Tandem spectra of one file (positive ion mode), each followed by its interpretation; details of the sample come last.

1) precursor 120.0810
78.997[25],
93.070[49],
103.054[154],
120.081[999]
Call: Ion formula C8H10N+; adduct and structure open. (p = 0.99). Observed at 0.6 min.
Fragment ions: 120.081 precursor; 103.054 C8H7+; 93.070 C7H9+

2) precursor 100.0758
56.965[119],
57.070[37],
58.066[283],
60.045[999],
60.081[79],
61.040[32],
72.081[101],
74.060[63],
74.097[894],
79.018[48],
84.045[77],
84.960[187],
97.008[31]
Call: Ion formula C5H10NO+; adduct and structure open. (p = 0.97). Observed at 0.7 min.
Fragment ions: 84.045 C4H6NO+; 74.060 C3H8NO+; 72.081 C4H10N+; 60.045 C2H6NO+; 58.066 C3H8N+

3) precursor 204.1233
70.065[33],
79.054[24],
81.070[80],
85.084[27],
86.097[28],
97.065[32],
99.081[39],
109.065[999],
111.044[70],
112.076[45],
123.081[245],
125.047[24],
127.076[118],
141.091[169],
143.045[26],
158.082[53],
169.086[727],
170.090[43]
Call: Ion formula C9H18NO4+; adduct and structure open. (p = 1.00). Observed at 0.8 min.
Fragment ions: 169.086 C9H13O3+; 158.082 C7H12NO3+; 141.091 C8H13O2+; 127.076 C7H11O2+; 111.044 C6H7O2+; 109.065 C7H9O+; 81.070 C6H9+

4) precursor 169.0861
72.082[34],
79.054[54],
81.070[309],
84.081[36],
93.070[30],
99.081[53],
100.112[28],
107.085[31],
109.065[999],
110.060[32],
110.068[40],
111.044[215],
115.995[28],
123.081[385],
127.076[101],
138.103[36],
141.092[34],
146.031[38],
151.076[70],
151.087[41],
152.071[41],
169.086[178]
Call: Ion formula C9H13O3+; adduct and structure open. (p = 1.00). Observed at 0.8 min.
Fragment ions: 169.086 precursor; 151.076 C9H11O2+; 127.076 C7H11O2+; 111.044 C6H7O2+; 109.065 C7H9O+; 99.081 C6H11O+; 81.070 C6H9+; 79.054 C6H7+

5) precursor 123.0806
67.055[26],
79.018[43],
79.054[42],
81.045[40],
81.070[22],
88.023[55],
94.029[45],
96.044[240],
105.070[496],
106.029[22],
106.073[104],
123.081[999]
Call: Ion C8H11O+, likely [M+H]+ of C8H10O; structure open. (p = 0.97). Observed at 0.8 min.
Fragment ions: 105.070 C8H9+; 81.070 C6H9+; 79.054 C6H7+; 79.018 C5H3O+; 67.055 C5H7+

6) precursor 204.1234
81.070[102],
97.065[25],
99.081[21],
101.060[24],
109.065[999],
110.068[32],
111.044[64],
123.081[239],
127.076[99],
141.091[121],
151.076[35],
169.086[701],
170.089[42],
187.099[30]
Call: Ion formula C9H18NO4+; adduct and structure open. (p = 1.00). Observed at 0.8 min.
Fragment ions: 169.086 C9H13O3+; 141.091 C8H13O2+; 127.076 C7H11O2+; 111.044 C6H7O2+; 109.065 C7H9O+; 81.070 C6H9+

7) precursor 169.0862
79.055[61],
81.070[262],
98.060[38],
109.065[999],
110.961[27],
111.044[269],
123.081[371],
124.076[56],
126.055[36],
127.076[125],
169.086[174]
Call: Ion formula C9H13O3+; adduct and structure open. (p = 1.00). Observed at 0.9 min.
Fragment ions: 169.086 precursor; 127.076 C7H11O2+; 111.044 C6H7O2+; 109.065 C7H9O+; 81.070 C6H9+; 79.055 C6H7+

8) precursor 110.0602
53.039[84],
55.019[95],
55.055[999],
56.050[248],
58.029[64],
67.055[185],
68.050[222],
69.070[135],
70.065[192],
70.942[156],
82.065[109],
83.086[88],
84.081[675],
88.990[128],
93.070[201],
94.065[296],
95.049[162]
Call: Ion formula C6H8NO+; adduct and structure open. (p = 1.00). Observed at 0.9 min.
Fragment ions: 82.065 C5H8N+; 68.050 C4H6N+; 67.055 C5H7+; 58.029 C2H4NO+; 56.050 C3H6N+; 55.055 C4H7+; 55.019 C3H3O+; 53.039 C4H5+

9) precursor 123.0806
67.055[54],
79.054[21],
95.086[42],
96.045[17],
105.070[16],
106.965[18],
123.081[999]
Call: Ion formula C8H11O+; adduct and structure open. (p = 1.00). Observed at 0.9 min.
Fragment ions: 105.070 C8H9+; 95.086 C7H11+; 79.054 C6H7+; 67.055 C5H7+

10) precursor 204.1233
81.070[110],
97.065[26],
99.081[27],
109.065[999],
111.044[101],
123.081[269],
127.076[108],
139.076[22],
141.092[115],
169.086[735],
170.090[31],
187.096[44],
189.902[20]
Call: Ion formula C9H18NO4+; adduct and structure open. (p = 1.00). Observed at 0.9 min.
Fragment ions: 187.096 C9H15O4+; 169.086 C9H13O3+; 141.092 C8H13O2+; 127.076 C7H11O2+; 111.044 C6H7O2+; 109.065 C7H9O+; 81.070 C6H9+

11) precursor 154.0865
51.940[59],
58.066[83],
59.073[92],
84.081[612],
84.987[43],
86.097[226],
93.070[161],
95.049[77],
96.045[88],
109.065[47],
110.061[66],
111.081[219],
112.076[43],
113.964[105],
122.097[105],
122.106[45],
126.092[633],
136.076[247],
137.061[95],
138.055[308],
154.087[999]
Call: Ion formula C8H12NO2+; adduct and structure open. (p = 1.00). Observed at 0.9 min.
Fragment ions: 154.087 precursor; 138.055 C7H8NO2+; 137.061 C8H9O2+; 136.076 C8H10NO+; 126.092 C7H12NO+; 112.076 C6H10NO+; 111.081 C7H11O+; 110.061 C6H8NO+; 109.065 C7H9O+; 96.045 C5H6NO+; 95.049 C6H7O+; 93.070 C7H9+; 84.081 C5H10N+; 58.066 C3H8N+

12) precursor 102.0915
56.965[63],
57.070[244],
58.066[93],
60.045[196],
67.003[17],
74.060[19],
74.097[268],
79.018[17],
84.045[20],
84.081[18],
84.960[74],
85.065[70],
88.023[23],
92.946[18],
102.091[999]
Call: Ion formula C5H12NO+; adduct and structure open. (p = 1.00). Observed at 0.9 min.
Fragment ions: 102.091 precursor; 85.065 C5H9O+; 84.081 C5H10N+; 74.097 C4H12N+; 74.060 C3H8NO+; 60.045 C2H6NO+; 58.066 C3H8N+; 57.070 C4H9+

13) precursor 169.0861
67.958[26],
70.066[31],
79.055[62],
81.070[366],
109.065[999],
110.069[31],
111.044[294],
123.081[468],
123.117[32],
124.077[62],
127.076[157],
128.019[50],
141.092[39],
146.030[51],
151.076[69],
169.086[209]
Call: Ion formula C9H13O3+; adduct and structure open. (p = 1.00). Observed at 1.0 min.
Fragment ions: 169.086 precursor; 151.076 C9H11O2+; 127.076 C7H11O2+; 111.044 C6H7O2+; 109.065 C7H9O+; 81.070 C6H9+; 79.055 C6H7+

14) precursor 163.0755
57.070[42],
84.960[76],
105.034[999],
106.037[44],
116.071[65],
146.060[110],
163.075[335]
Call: Ion formula C10H11O2+; adduct and structure open. (p = 1.00). Observed at 1.0 min.
Candidates for C10H10O2 [M+H]+, with the chance of each: Benzoylacetone, CC(=O)CC(=O)c1ccccc1 0.48; Allyl benzoate, C=CCOC(=O)c1ccccc1 0.10; none of these 0.42
Fragment ions: 163.075 precursor; 105.034 C7H5O+

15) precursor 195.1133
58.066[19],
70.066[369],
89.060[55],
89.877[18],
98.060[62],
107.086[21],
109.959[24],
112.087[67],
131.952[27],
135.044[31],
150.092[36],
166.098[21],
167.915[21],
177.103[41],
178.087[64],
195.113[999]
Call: Ion formula C10H15N2O2+; adduct and structure open. (p = 0.94). Observed at 1.1 min.
Fragment ions: 195.113 precursor; 178.087 C10H12NO2+; 177.103 C10H13N2O+; 150.092 C9H12NO+; 135.044 C8H7O2+; 107.086 C8H11+; 98.060 C5H8NO+; 70.066 C4H8N+; 58.066 C3H8N+

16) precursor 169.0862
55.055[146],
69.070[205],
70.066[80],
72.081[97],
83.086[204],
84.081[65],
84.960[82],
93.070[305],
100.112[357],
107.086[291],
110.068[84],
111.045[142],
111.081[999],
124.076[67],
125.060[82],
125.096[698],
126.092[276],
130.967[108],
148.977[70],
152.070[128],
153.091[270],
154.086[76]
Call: Ion formula C9H13O3+; adduct and structure open. (p = 0.99). Observed at 1.1 min.
Fragment ions: 125.096 C8H13O+; 125.060 C7H9O2+; 111.081 C7H11O+; 111.045 C6H7O2+; 107.086 C8H11+; 93.070 C7H9+; 83.086 C6H11+; 69.070 C5H9+; 55.055 C4H7+

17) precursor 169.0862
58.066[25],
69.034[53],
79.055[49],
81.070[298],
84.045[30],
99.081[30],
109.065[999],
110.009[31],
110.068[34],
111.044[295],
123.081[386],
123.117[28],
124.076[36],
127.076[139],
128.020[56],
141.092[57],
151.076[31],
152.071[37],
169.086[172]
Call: Ion formula C9H13O3+; adduct and structure open. (p = 1.00). Observed at 1.1 min.
Fragment ions: 169.086 precursor; 141.092 C8H13O2+; 127.076 C7H11O2+; 111.044 C6H7O2+; 109.065 C7H9O+; 81.070 C6H9+; 79.055 C6H7+; 69.034 C4H5O+

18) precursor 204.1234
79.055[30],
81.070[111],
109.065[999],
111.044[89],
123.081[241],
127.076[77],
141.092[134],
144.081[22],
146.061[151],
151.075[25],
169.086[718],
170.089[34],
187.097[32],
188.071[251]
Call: Ion formula C9H18NO4+; adduct and structure open. Likely class: Lactones. (p = 1.00). Observed at 1.1 min.
Fragment ions: 169.086 C9H13O3+; 141.092 C8H13O2+; 127.076 C7H11O2+; 111.044 C6H7O2+; 109.065 C7H9O+; 81.070 C6H9+

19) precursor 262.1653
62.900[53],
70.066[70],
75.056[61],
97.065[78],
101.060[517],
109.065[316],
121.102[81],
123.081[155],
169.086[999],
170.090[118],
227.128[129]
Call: Ion formula C12H24NO5+; adduct and structure open. (p = 1.00). Observed at 1.1 min.
Fragment ions: 227.128 C12H19O4+; 169.086 C9H13O3+; 121.102 C9H13+; 109.065 C7H9O+; 101.060 C5H9O2+; 97.065 C6H9O+

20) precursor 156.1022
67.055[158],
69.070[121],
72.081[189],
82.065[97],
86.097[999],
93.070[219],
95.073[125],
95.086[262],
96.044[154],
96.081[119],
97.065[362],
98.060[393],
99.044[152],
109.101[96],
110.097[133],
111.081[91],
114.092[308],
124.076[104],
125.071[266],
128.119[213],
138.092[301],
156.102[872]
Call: Ion formula C8H14NO2+; adduct and structure open. (p = 1.00). Observed at 1.1 min.
Fragment ions: 156.102 precursor; 138.092 C8H12NO+; 124.076 C7H10NO+; 114.092 C6H12NO+; 111.081 C7H11O+; 110.097 C7H12N+; 99.044 C5H7O2+; 98.060 C5H8NO+; 97.065 C6H9O+; 96.081 C6H10N+; 96.044 C5H6NO+; 95.086 C7H11+; 93.070 C7H9+; 86.097 C5H12N+; 82.065 C5H8N+; 72.081 C4H10N+; 69.070 C5H9+; 67.055 C5H7+

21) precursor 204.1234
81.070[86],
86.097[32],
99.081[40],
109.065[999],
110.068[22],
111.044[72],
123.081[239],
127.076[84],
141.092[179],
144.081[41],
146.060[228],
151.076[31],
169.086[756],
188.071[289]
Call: Ion C9H18NO4+, likely [M+NH4]+ of C9H14O4; structure open. (p = 0.99). Observed at 1.2 min.
Fragment ions: 169.086 C9H13O3+; 141.092 C8H13O2+; 127.076 C7H11O2+; 111.044 C6H7O2+; 109.065 C7H9O+; 81.070 C6H9+

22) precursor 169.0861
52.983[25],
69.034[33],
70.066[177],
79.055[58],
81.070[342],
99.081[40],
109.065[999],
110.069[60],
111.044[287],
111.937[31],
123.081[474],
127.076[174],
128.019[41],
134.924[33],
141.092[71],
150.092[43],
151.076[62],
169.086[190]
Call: Level 4: C9H13O3+. Observed at 1.3 min.
Fragment ions: 169.086 precursor; 151.076 C9H11O2+; 141.092 C8H13O2+; 127.076 C7H11O2+; 111.044 C6H7O2+; 109.065 C7H9O+; 99.081 C6H11O+; 81.070 C6H9+; 79.055 C6H7+

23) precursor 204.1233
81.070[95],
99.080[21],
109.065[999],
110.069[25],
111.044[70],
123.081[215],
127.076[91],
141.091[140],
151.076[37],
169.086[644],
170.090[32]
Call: Ion formula C9H18NO4+; adduct and structure open. (p = 1.00). Observed at 1.3 min.
Fragment ions: 169.086 C9H13O3+; 141.091 C8H13O2+; 127.076 C7H11O2+; 111.044 C6H7O2+; 109.065 C7H9O+; 81.070 C6H9+

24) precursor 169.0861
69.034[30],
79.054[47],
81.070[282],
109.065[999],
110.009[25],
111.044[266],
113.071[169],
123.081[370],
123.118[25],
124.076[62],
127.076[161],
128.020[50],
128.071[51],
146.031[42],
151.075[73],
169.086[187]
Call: Ion formula C9H13O3+; adduct and structure open. (p = 1.00). Observed at 1.4 min.
Fragment ions: 169.086 precursor; 151.075 C9H11O2+; 127.076 C7H11O2+; 111.044 C6H7O2+; 109.065 C7H9O+; 81.070 C6H9+; 79.054 C6H7+

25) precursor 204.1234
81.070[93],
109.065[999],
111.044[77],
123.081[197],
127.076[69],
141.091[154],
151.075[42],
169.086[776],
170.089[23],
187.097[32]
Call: Ion formula C9H18NO4+; adduct and structure open. (p = 1.00). Observed at 1.4 min.
Fragment ions: 169.086 C9H13O3+; 151.075 C9H11O2+; 141.091 C8H13O2+; 127.076 C7H11O2+; 111.044 C6H7O2+; 109.065 C7H9O+; 81.070 C6H9+

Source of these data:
Organism or sample type: Homo sapiens
Instrument: Q Exactive
Method: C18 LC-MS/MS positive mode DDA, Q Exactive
Treatment: peroxymonosulfate bleaching
Material: tooth crown (enamel and dentin)
Dataset: phase 3 300 human teeth samples
Tags: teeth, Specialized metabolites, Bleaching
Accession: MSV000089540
